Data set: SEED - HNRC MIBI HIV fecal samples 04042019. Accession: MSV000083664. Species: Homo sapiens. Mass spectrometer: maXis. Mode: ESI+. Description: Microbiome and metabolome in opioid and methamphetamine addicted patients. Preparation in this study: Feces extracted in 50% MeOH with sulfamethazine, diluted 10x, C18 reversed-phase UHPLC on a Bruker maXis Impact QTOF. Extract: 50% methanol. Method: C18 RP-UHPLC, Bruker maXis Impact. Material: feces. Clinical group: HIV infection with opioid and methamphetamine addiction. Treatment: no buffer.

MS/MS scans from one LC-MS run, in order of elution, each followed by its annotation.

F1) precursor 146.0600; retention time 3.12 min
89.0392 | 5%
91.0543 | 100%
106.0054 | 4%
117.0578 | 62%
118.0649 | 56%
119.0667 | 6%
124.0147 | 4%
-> Peaks explained: 118.0649 C8H8N+, 91.0543 C7H7+, 89.0392 C7H5+. The ion is C9H8NO+.

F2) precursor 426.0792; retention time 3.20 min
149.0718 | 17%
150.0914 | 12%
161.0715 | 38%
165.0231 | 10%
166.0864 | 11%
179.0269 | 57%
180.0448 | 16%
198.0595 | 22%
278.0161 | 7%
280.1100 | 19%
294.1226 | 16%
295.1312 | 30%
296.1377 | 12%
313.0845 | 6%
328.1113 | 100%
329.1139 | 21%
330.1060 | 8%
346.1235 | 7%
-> Likely formula C17H19N3O6S2 ([M+H]+, ion C17H20N3O6S2+). Likely class: Benzimidazoles.

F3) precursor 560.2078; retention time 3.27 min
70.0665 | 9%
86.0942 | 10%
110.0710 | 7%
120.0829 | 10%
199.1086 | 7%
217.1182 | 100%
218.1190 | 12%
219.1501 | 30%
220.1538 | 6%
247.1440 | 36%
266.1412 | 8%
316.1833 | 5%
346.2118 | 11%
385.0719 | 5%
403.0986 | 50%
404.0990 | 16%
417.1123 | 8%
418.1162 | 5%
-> Unknown.

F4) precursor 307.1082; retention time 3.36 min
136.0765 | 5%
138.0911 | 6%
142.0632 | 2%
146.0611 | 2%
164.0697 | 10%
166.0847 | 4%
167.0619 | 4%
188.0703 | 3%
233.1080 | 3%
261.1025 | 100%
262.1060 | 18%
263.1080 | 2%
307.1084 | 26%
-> Likely formula C18H14N2O3 ([M+H]+, ion C18H15N2O3+).

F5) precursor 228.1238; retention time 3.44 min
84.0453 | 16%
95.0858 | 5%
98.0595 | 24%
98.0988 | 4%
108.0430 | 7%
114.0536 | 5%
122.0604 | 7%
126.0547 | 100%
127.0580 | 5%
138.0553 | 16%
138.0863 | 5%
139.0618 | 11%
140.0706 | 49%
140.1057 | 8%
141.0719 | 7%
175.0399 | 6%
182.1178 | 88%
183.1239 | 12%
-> Fragments: 182.1178 C10H16NO2+, 140.0706 C7H10NO2+, 138.0553 C7H8NO2+, 126.0547 C6H8NO2+, 98.0595 C5H8NO+, 84.0453 C4H6NO+. Likely formula C11H17NO4 ([M+H]+, ion C11H18NO4+). Likely class: Carboxylic acids and derivatives.

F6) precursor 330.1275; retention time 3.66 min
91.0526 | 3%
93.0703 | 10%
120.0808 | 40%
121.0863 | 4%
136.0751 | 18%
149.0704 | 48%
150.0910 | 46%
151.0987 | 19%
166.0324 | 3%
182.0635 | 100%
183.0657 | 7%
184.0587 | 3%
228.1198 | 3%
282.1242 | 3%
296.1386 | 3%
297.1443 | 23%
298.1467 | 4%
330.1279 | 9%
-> Fragment formulas: 182.0635 C9H12NOS+, 150.0910 C9H12NO+, 149.0704 C8H9N2O+, 120.0808 C8H10N+. C17H19N3O2S, seen as [M+H]+. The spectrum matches Ufiprazole, COc1ccc2[nH]c(SCc3ncc(C)c(OC)c3C)nc2c1 (MSI level 2). Compound class: Organoheterocyclic compounds > Benzimidazoles.

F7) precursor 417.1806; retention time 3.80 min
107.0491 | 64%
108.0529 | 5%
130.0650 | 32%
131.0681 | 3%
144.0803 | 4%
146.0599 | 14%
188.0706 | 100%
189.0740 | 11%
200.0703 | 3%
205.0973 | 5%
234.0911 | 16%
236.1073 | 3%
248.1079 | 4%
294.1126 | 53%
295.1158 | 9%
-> Likely formula C25H24N2O4 ([M+H]+, ion C25H25N2O4+).

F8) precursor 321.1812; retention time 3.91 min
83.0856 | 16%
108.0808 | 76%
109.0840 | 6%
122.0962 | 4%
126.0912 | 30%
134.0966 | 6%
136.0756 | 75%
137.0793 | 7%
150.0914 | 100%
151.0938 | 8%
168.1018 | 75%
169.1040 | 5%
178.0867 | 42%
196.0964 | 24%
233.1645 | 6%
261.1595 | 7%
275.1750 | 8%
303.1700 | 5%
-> Fragment formulas: 150.0914 C9H12NO+, 136.0756 C8H10NO+, 108.0808 C7H10N+. Likely formula C17H24N2O4 ([M+H]+, ion C17H25N2O4+).

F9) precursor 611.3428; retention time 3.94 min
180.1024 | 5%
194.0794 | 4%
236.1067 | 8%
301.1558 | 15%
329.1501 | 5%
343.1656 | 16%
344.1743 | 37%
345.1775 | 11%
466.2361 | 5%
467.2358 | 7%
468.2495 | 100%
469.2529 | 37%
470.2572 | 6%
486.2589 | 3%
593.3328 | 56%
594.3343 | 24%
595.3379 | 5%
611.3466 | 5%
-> Likely formula C33H46N4O7 ([M+H]+, ion C33H47N4O7+). Likely class: Tetrapyrroles and derivatives.
Ranked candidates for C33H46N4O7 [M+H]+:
CCC1C(C=C2NC(Cc3[nH]c(CC4NC(=O)C(C(C)O)=C4C)c(C)c3CCC(=O)O)=C(CCC(=O)O)C2C)NC(=O)C1C 0.06
CC=C1C(O)NC(Cc2[nH]c(C=c3[nH]c(=C(O)C4NC(=O)C(C)C4CC)c(C)c3CCC(=O)O)c(CCC(=O)O)c2C)C1C 0.06
none of these 0.88

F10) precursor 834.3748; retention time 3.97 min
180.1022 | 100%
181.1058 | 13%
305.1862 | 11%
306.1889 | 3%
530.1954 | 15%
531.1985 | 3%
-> No annotation.

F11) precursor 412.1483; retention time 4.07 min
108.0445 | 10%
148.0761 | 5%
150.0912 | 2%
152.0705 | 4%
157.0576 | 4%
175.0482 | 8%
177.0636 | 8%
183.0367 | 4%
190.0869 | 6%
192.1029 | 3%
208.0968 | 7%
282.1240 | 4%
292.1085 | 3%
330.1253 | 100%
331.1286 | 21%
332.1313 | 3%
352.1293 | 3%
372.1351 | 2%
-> Likely formula C19H20F3N3O4 ([M+H]+, ion C19H21F3N3O4+). Likely class: Benzene and substituted derivatives.
Ranked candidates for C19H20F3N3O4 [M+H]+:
CC(=O)Nc1ccc(OCC(C)(O)C(=O)Nc2ccc(N)c(C(F)(F)F)c2)cc1 (in silico) 0.21
none of these 0.79

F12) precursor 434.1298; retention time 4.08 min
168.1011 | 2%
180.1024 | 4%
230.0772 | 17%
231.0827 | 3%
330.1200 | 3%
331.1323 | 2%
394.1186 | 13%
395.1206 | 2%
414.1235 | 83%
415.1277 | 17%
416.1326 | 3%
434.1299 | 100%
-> Likely formula C19H20F3N3O4 ([M+Na]+, ion C19H20F3N3NaO4+). Likely class: Benzene and substituted derivatives. Another ion of the same compound would help confirm this.

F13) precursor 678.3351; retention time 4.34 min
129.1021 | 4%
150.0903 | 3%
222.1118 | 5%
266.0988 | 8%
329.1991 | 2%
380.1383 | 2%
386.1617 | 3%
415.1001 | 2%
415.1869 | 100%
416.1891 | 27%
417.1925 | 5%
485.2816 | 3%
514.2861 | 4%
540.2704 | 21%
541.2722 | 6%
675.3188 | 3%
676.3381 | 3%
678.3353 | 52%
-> Unassigned.

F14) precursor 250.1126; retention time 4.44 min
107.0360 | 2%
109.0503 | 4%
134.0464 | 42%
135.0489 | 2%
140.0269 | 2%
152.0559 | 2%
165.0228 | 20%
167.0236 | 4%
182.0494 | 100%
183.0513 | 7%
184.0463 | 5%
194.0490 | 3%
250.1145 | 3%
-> Likely formula C11H15N5S ([M+H]+, ion C11H16N5S+). Likely class: Imidazopyrimidines.
Ranked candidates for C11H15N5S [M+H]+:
N-(3-methylbut-2-enyl)-2-methylsulfanyl-7H-purin-6-amine, CSc1nc(NCC=C(C)C)c2[nH]cnc2n1 0.34
none of these 0.66

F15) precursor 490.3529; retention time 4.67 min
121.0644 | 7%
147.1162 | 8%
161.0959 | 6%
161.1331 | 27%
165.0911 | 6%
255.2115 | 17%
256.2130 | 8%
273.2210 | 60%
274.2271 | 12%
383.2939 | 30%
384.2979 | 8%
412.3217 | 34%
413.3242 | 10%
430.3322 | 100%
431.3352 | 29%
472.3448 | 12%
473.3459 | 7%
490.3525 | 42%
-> Fragments: 430.3322 C27H44NO3+, 412.3217 C27H42NO2+, 383.2939 C26H39O2+, 273.2210 C19H29O+, 255.2115 C19H27+, 161.1331 C12H17+. Likely formula C29H47NO5 ([M+H]+, ion C29H48NO5+). Likely class: Steroids and steroid derivatives.
Ranked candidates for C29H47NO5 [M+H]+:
CC(=O)OC1CC(CO)CNC12OC1CC3C4CCC5CC(O)CCC5(C)C4CCC3(C)C1C2C (in silico) 0.15
CC(=O)OC1CCC2(C)C(CCC3C2CCC2(C)C3CC3OC4(NCC(CO)CC4O)C(C)C32)C1 (in silico) 0.03
none of these 0.82

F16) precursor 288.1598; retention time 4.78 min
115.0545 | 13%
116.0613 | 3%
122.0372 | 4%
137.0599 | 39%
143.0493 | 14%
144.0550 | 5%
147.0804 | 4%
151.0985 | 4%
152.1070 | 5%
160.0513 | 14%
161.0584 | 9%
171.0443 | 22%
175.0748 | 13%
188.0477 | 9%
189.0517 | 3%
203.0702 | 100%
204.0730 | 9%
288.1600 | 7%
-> Fragment formulas: 203.0702 C12H11O3+, 137.0599 C8H9O2+. The ion is C17H22NO3+. Likely class: Phenols.

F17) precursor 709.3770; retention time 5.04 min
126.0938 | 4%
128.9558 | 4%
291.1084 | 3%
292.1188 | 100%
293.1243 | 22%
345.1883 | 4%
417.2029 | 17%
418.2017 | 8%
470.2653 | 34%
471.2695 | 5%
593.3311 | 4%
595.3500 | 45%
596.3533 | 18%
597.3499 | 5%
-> Unknown.

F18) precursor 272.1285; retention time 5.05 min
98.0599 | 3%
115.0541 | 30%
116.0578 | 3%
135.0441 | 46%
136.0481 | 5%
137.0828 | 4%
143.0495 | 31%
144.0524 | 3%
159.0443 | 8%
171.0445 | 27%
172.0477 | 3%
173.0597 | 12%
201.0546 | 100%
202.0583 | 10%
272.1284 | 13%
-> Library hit: Piperyline; C16H17NO3; [M+H]+; C(C=CC(=O)N1CCCC1)=Cc1ccc2c(c1)OCO2. (Organoheterocyclic compounds > Benzodioxoles)

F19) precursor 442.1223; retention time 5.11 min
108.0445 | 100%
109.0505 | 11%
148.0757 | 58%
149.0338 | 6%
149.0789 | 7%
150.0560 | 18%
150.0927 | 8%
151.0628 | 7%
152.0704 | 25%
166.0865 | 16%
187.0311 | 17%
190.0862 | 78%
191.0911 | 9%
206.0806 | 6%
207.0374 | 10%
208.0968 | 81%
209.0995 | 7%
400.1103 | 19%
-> Neutral formula C19H18F3N3O6 ([M+H]+); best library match Andarine, SMILES CC(=O)Nc1ccc(OCC(C)(O)C(=O)Nc2ccc([N+](=O)[O-])c(C(F)(F)F)c2)cc1. (Benzene and substituted derivatives)

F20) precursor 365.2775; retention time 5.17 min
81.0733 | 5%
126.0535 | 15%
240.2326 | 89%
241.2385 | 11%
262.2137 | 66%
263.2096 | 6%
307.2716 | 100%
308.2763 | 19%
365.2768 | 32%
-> [M+Na]+ of C19H38N2O3: Lauramidopropyl betaine, CCCCCCCCCCCC(=O)NCCC[N+](C)(C)CC(=O)[O-], or an isomer much like it. Likely class: Carboxylic acids and derivatives.
Ranked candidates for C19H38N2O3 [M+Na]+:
Lauramidopropyl betaine, CCCCCCCCCCCC(=O)NCCC[N+](C)(C)CC(=O)[O-] 0.97
none of these 0.03

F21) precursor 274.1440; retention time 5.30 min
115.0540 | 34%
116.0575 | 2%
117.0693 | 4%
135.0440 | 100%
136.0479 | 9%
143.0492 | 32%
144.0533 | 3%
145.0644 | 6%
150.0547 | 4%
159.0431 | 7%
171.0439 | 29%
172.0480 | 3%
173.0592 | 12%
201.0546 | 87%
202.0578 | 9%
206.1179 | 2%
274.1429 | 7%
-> Neutral formula C16H19NO3 ([M+H]+); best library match Piperlonguminine, SMILES CC(C)CNC(=O)C=CC=Cc1ccc2c(c1)OCO2. Compound class: Organoheterocyclic compounds > Benzodioxoles.

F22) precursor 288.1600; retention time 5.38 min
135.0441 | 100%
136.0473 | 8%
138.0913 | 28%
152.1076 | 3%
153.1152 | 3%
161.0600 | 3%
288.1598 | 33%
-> C17H21NO3, seen as [M+H]+. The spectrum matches Piperanine, O=C(C=CCCc1ccc2c(c1)OCO2)N1CCCCC1 (MSI level 2). Belongs to Organoheterocyclic compounds / Benzodioxoles.

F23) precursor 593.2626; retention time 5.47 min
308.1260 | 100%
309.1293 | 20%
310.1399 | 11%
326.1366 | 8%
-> The ion is C34H38N2NaO6+.

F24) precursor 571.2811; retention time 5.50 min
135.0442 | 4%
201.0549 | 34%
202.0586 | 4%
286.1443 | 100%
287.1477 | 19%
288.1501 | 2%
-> Assigned ions: 286.1443 C17H20NO3+, 201.0549 C12H9O3+. The ion is C34H39N2O6+. Likely class: Benzodioxoles.

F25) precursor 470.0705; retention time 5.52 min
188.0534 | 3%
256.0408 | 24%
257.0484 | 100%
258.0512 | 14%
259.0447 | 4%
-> Likely formula C21H18F3NO4S2 ([M+H]+, ion C21H19F3NO4S2+). Likely class: Benzene and substituted derivatives.
Ranked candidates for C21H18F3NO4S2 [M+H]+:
Cc1cc(S(=O)Cc2sc(-c3ccc(C(F)(F)F)cc3)nc2C)ccc1OCC(=O)O 0.46
none of these 0.54

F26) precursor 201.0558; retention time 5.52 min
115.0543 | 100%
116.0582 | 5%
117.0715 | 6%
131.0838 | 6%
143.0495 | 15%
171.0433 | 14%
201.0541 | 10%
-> The ion is C12H9O3+. Likely class: Benzodioxoles.
Ranked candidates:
Piperic Acid, O=C(O)C=CC=Cc1ccc2c(c1)OCO2 as [M+H-H2O]+ 0.30
4-(1,3-benzodioxol-5-ylmethylidene)cyclobut-2-en-1-one, O=C1C=CC1=Cc1ccc2c(c1)OCO2 as [M+H]+ 0.03
none of these 0.67

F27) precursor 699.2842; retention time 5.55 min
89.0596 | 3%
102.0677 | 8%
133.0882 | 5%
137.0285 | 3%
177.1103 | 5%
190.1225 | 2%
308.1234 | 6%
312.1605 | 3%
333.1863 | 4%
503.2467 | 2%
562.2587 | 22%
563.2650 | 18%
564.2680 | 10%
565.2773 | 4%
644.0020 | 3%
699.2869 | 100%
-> No confident match or formula.

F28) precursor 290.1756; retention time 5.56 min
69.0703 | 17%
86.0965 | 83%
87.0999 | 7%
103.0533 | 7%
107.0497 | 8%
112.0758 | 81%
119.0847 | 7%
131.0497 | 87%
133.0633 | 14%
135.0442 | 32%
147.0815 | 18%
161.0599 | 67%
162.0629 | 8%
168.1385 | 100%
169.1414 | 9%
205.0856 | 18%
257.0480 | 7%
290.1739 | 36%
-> Fragment formulas: 168.1385 C10H18NO+, 131.0497 C9H7O+, 86.0965 C5H12N+. The ion is C17H24NO3+. Likely class: Benzodioxoles.

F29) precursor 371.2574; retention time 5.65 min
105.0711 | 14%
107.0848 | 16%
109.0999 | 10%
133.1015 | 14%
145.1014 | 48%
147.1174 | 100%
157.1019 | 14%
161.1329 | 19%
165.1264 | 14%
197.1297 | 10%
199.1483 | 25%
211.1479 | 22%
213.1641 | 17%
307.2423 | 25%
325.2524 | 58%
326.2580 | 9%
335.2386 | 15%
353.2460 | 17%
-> Fragment formulas: 325.2524 C23H33O+, 307.2423 C23H31+, 147.1174 C11H15+, 145.1014 C11H13+. The ion is C24H35O3+. Likely class: Steroids and steroid derivatives.
Ranked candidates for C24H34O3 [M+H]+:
CC(CCC(=O)O)C1CCC2C3C=CC4C=CCCC4(C)C3CC(=O)C12C (in silico) 0.10
3-Oxo-5beta-chola-8(14),11-dien-24-oic Acid, CC(CCC(=O)O)C1CCC2=C3CCC4CC(=O)CCC4(C)C3C=CC21C 0.04
none of these 0.86
